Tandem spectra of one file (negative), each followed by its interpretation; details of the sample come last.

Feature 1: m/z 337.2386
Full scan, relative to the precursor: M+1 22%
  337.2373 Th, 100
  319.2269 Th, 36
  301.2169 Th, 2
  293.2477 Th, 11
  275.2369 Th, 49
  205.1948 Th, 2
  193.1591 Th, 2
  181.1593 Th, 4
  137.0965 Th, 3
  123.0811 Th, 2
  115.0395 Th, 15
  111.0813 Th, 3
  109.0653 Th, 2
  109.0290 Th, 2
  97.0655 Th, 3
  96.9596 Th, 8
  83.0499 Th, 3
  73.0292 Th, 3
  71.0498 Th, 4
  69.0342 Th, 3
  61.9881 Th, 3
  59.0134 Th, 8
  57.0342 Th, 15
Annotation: Ion C20H33O4-, likely [M-H]- of C20H34O4; structure open. Class: Fatty Acyls. Confidence 0.97. Observed at 1.4 min. Energy setting: 35.
Peaks: m/z 337.2373 precursor; m/z 319.2269 C20H31O3-; m/z 293.2477 C19H33O2-; m/z 275.2369 C19H31O-; m/z 205.1948 C15H25-; m/z 193.1591 C13H21O-; m/z 181.1593 C12H21O-; m/z 137.0965 C9H13O-; m/z 123.0811 C8H11O-; m/z 115.0395 C5H7O3-; m/z 111.0813 C7H11O-; m/z 109.0653 C7H9O-; m/z 109.0290 C6H5O2-; m/z 97.0655 C6H9O-; m/z 83.0499 C5H7O-; m/z 73.0292 C3H5O2-; m/z 71.0498 C4H7O-; m/z 69.0342 C4H5O-; m/z 59.0134 C2H3O2-; m/z 57.0342 C3H5O-

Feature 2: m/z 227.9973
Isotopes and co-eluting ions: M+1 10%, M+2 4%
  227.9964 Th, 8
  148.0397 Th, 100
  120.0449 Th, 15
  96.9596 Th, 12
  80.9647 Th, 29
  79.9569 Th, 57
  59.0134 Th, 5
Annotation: Ion C8H6NO5S-, likely [M-H]- of C8H7NO5S; structure open. Confidence 0.97. Observed at 1.4 min. Energy setting: 35.
Structure candidates for C8H7NO5S [M-H]-, most likely first: (2-oxo-1,3-dihydroindol-5-yl) hydrogen sulfate, O=C1Cc2cc(OS(=O)(=O)O)ccc2N1 (24%); (5-hydroxy-1H-indol-6-yl) hydrogen sulfate, O=S(=O)(O)Oc1cc2[nH]ccc2cc1O (6%); 5,6-dihydroxyindole-1-sulfonic acid, O=S(=O)(O)n1ccc2cc(O)c(O)cc21 (5%); none of these (65%)
Peaks: m/z 227.9964 precursor; m/z 148.0397 C8H6NO2-; m/z 120.0449 C7H6NO-; m/z 96.9596 HO4S-; m/z 80.9647 HO3S-; m/z 59.0134 C2H3O2-

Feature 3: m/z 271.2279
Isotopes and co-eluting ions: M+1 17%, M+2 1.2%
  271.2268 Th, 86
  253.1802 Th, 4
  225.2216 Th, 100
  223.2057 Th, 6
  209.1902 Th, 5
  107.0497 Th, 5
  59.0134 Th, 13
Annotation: Ion formula C16H31O3-; adduct and structure open. Class: Fatty Acyls. Confidence 1.00. Observed at 1.4 min. Energy setting: 35.
Peaks: m/z 271.2268 precursor; m/z 225.2216 C15H29O-; m/z 223.2057 C15H27O-; m/z 209.1902 C14H25O-; m/z 107.0497 C7H7O-; m/z 59.0134 C2H3O2-

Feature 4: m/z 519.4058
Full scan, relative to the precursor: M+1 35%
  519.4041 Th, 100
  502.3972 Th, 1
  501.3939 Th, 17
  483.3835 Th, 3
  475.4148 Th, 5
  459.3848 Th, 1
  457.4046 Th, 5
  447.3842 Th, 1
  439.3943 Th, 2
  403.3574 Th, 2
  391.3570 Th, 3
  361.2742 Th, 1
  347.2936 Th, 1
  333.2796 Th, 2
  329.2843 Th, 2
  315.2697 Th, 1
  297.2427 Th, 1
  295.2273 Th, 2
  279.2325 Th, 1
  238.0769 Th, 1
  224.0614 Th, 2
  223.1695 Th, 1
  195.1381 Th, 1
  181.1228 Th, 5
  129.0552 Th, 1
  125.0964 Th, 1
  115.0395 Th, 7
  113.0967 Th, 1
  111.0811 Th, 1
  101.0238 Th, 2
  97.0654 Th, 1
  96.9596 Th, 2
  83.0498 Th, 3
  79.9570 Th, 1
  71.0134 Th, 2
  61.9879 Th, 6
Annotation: Ion formula C32H55O5-; adduct and structure open. Confidence 0.97. Observed at 1.4 min. Energy setting: 35.
Peaks: m/z 519.4041 precursor; m/z 501.3939 C32H53O4-; m/z 391.3570 C26H47O2-; m/z 347.2936 C23H39O2-; m/z 329.2843 C23H37O-; m/z 297.2427 C18H33O3-; m/z 295.2273 C18H31O3-; m/z 279.2325 C18H31O2-; m/z 223.1695 C14H23O2-; m/z 195.1381 C12H19O2-; m/z 181.1228 C11H17O2-; m/z 129.0552 C6H9O3-; m/z 125.0964 C8H13O-; m/z 115.0395 C5H7O3-; m/z 113.0967 C7H13O-; m/z 111.0811 C7H11O-; m/z 101.0238 C4H5O3-; m/z 97.0654 C6H9O-; m/z 83.0498 C5H7O-; m/z 71.0134 C3H3O2-

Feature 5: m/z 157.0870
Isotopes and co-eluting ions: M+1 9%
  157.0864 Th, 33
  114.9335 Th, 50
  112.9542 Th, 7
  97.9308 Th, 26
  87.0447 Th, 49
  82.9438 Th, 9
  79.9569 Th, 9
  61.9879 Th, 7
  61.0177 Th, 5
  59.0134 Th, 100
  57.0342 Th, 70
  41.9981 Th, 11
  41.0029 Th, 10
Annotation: Ion C8H13O3-, likely [M-H]- of C8H14O3; structure open. Confidence 0.93. Observed at 1.4 min. Energy setting: 35.
Structure candidates for C8H14O3 [M-H]-, most likely first: 4-hydroxy-5-(2-methylpropyl)oxolan-2-one, CC(C)CC1OC(=O)CC1O (6%); (1-hydroxycyclohexyl)acetic acid, O=C(O)CC1(O)CCCCC1 (4%); none of these (90%)
Peaks: m/z 157.0864 precursor; m/z 87.0447 C4H7O2-; m/z 59.0134 C2H3O2-; m/z 57.0342 C3H5O-; m/z 41.0029 C2HO-

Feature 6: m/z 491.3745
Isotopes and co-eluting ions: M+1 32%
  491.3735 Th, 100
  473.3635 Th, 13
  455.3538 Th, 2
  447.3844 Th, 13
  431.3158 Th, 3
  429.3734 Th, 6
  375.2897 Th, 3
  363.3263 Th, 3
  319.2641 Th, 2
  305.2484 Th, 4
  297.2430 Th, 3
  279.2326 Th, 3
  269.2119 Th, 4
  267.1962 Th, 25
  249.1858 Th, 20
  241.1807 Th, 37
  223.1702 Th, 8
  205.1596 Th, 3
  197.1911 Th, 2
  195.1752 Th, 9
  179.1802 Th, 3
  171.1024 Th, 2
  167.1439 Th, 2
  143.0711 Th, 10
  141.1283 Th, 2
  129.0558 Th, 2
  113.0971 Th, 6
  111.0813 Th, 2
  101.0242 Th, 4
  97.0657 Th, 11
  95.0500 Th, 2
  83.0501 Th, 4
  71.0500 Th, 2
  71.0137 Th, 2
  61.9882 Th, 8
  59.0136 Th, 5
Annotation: Ion formula C30H51O5-; adduct and structure open. Confidence 0.98. Observed at 1.4 min. Energy setting: 35.
Peaks: m/z 491.3735 precursor; m/z 431.3158 C27H43O4-; m/z 375.2897 C24H39O3-; m/z 297.2430 C18H33O3-; m/z 269.2119 C16H29O3-; m/z 267.1962 C16H27O3-; m/z 249.1858 C16H25O2-; m/z 241.1807 C14H25O3-; m/z 223.1702 C14H23O2-; m/z 205.1596 C14H21O-; m/z 197.1911 C13H25O-; m/z 195.1752 C13H23O-; m/z 179.1802 C13H23-; m/z 171.1024 C9H15O3-; m/z 167.1439 C11H19O-; m/z 143.0711 C7H11O3-; m/z 141.1283 C9H17O-; m/z 129.0558 C6H9O3-; m/z 113.0971 C7H13O-; m/z 111.0813 C7H11O-; m/z 101.0242 C4H5O3-; m/z 97.0657 C6H9O-; m/z 95.0500 C6H7O-; m/z 83.0501 C5H7O-; m/z 71.0500 C4H7O-; m/z 71.0137 C3H3O2-; m/z 59.0136 C2H3O2-

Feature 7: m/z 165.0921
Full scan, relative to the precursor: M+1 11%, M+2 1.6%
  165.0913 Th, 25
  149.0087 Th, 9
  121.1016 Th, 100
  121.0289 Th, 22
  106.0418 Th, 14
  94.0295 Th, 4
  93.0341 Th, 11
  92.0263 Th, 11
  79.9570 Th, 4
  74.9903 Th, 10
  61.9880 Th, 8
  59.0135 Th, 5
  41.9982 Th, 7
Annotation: Ion C10H13O2-, likely [M-H]- of C10H14O2; structure open. Confidence 0.99. Observed at 1.4 min. Energy setting: 35.
Peaks: m/z 165.0913 precursor; m/z 121.1016 C9H13-; m/z 121.0289 C7H5O2-; m/z 106.0418 C7H6O-•; m/z 93.0341 C6H5O-; m/z 92.0263 C6H4O-•; m/z 59.0135 C2H3O2-

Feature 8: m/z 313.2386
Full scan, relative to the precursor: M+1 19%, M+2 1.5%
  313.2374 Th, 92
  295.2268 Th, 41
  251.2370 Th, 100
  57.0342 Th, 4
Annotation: Ion formula C18H33O4-; adduct and structure open. Class: Fatty Acyls. Confidence 1.00. Observed at 1.4 min. Energy setting: 35.
Peaks: m/z 313.2374 precursor; m/z 295.2268 C18H31O3-; m/z 251.2370 C17H31O-; m/z 57.0342 C3H5O-

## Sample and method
Organism: Homo sapiens
MS platform: Thermo Orbitrap Fusion Lumos Tribrid
Method: HILIC negative
Time: day 28 after CAR T infusion
Clinical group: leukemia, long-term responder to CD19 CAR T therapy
Treatment: CD19 CAR T cell therapy
Material: bone marrow serum
Sample: outcome: Long-term responders
Study: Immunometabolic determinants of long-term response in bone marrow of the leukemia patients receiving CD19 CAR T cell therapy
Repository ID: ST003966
